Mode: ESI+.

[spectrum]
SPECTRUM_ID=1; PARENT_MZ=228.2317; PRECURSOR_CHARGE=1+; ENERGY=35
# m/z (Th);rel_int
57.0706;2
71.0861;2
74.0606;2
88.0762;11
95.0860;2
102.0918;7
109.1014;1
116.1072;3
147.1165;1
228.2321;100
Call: [M+H]+ of C14H29NO: Tetradecanamide, CCCCCCCCCCCCCC(N)=O, or an isomer much like it. Elutes at 1.7 min.
Ranked candidates for C14H29NO [M+H]+: Tetradecanamide, CCCCCCCCCCCCCC(N)=O 91%; something else 9%
Peak formulas, by exact mass: 228.2321: precursor; 116.1072: C6H14NO+; 109.1014: C8H13+; 102.0918: C5H12NO+; 95.0860: C7H11+; 88.0762: C4H10NO+; 74.0606: C3H8NO+; 71.0861: C5H11+; 57.0706: C4H9+

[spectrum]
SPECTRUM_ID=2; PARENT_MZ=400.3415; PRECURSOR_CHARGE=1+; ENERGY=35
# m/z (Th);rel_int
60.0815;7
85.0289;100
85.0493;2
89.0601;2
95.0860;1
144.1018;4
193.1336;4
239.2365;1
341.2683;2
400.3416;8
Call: Ion formula C23H46NO4+; adduct and structure open. Elutes at 1.8 min.
Peak formulas, by exact mass: 400.3416: precursor; 85.0289: C4H5O2+; 60.0815: C3H10N+

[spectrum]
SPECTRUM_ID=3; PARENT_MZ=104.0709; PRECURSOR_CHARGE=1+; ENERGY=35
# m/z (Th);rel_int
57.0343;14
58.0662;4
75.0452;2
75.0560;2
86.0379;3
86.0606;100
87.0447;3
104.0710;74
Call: Putatively 3-aminoisobutanoic acid (C4H9NO2, [M+H]+): CC(CN)C(=O)O. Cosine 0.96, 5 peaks. Elutes at 4.0 min.
Peak formulas, by exact mass: 104.0710: precursor; 87.0447: C4H7O2+ (NH3 lost); 86.0606: C4H8NO+ (H2O lost); 57.0343: C3H5O+ (CH5NO lost)

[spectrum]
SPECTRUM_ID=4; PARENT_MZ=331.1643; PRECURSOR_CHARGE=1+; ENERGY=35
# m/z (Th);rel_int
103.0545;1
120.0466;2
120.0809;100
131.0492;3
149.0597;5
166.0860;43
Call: Ion formula C18H23N2O4+; adduct and structure open. Elutes at 4.1 min.
Ranked candidates for C9H11NO2 [2M+H]+: Phenylalanine, NC(Cc1ccccc1)C(=O)O 30%; something else 70%
Peak formulas, by exact mass: 166.0860: C9H12NO2+; 149.0597: C9H9O2+; 120.0809: C8H10N+

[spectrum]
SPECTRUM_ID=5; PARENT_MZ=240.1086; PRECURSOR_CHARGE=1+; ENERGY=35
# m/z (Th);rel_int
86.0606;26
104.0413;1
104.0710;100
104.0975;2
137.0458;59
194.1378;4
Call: Ion C9H14N5O3+, likely [M+H]+ of C9H13N5O3; structure open. Elutes at 4.5 min.
Peak formulas, by exact mass: 137.0458: C5H5N4O+; 104.0710: C4H10NO2+; 86.0606: C4H8NO+

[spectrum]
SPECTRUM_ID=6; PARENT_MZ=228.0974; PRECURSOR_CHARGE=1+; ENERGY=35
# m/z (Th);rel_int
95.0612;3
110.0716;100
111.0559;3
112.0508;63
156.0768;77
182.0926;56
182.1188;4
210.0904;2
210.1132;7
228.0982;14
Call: Ion C9H14N3O4+, likely [M+H]+ of C9H13N3O4; structure open. Class: Pyrimidine nucleosides. Elutes at 4.5 min.
Ranked candidates for C9H13N3O4 [M+H]+: Deoxycytidine, N=c1ccn(C2CC(O)C(CO)O2)c(O)n1 37%; Nc1ccn(C2COC(CO)CO2)c(=O)n1 4%; something else 59%
Peak formulas, by exact mass: 228.0982: precursor; 182.0926: C8H12N3O2+ (CH2O2 lost); 156.0768: C6H10N3O2+ (C3H4O2 lost); 112.0508: C4H6N3O+; 110.0716: C5H8N3+

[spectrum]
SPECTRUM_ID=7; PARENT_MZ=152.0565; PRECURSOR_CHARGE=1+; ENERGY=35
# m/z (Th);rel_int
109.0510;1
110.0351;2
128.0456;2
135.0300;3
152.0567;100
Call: Ion formula C5H6N5O+; adduct and structure open. Class: Imidazopyrimidines. Elutes at 5.7 min.
Peak formulas, by exact mass: 152.0567: precursor; 135.0300: C5H3N4O+ (NH3 lost); 110.0351: C4H4N3O+ (CH2N2 lost); 109.0510: C4H5N4+ (HNCO lost)

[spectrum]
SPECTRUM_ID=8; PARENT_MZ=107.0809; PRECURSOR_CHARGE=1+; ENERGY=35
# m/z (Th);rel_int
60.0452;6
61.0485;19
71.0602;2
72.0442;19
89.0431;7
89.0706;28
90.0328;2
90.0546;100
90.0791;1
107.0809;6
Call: Ion C3H11N2O2+, likely [M+H]+ of C3H10N2O2; structure open. Elutes at 8.0 min.
Ranked candidates for C3H10N2O2 [M+H]+: 2,3-diaminopropane-1,1-diol, NCC(N)C(O)O 18%; 1,2-diaminopropane-1,3-diol, NC(O)C(N)CO 13%; 1,3-diaminopropane-2,2-diol, NCC(O)(O)CN 9%; 2,2-diaminopropane-1,1-diol, CC(N)(N)C(O)O 6%; 2,2-diaminopropane-1,3-diol, NC(N)(CO)CO 5%; something else 49%
Peak formulas, by exact mass: 107.0809: precursor; 90.0546: C3H8NO2+ (NH3 lost); 89.0706: C3H9N2O+ (H2O lost); 72.0442: C3H6NO+ (H2O + NH3 lost); 60.0452: C2H6NO+ (CH5NO lost)

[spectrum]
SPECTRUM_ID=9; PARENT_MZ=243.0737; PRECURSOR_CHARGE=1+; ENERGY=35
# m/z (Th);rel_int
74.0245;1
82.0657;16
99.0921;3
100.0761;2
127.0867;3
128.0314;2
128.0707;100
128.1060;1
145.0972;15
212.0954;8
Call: Ion C6H16N2O6P+, likely [M+H]+ of C6H15N2O6P; structure open. Elutes at 10.1 min.
Ranked candidates for C6H15N2O6P [M+H]+: 5-phosphonooxy-lysine, NCC(CCC(N)C(=O)O)OP(=O)(O)O 33%; something else 67%
Peak formulas, by exact mass: 145.0972: C6H13N2O2+ (H3PO4 lost); 128.0707: C6H10NO2+; 82.0657: C5H8N+

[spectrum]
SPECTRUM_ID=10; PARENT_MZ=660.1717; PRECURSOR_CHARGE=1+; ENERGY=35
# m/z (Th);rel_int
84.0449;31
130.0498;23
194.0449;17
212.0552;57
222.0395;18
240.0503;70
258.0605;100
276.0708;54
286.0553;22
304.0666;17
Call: Ion C22H34N3O20+, likely [2M+NH4]+ of C11H15NO10; structure open. Another ion of the same compound would help confirm this. Elutes at 12.5 min.
Peak formulas, by exact mass: 304.0666: C11H14NO9+; 286.0553: C11H12NO8+; 276.0708: C10H14NO8+; 258.0605: C10H12NO7+; 240.0503: C10H10NO6+; 222.0395: C10H8NO5+; 212.0552: C9H10NO5+; 194.0449: C9H8NO4+; 130.0498: C5H8NO3+; 84.0449: C4H6NO+

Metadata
Organism or sample type: Mus musculus
MS platform: Thermo Q Exactive Orbitrap
Study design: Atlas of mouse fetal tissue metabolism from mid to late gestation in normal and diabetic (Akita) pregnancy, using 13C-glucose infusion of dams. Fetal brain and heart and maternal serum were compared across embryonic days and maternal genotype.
Preparation in this study: Tissue homogenized in 80% methanol by bead mill, serum extracted with methanol, dried and reconstituted in 50% acetonitrile; ZIC-pHILIC UHPLC on Q Exactive Orbitrap, polarity switching.
Run details: health: normal pregnancy (euglycemic); treatment: 13C-glucose infusion of dam for 3 hours; genotype: wild type dam; material: fetal brain; time: embryonic day 15
Study: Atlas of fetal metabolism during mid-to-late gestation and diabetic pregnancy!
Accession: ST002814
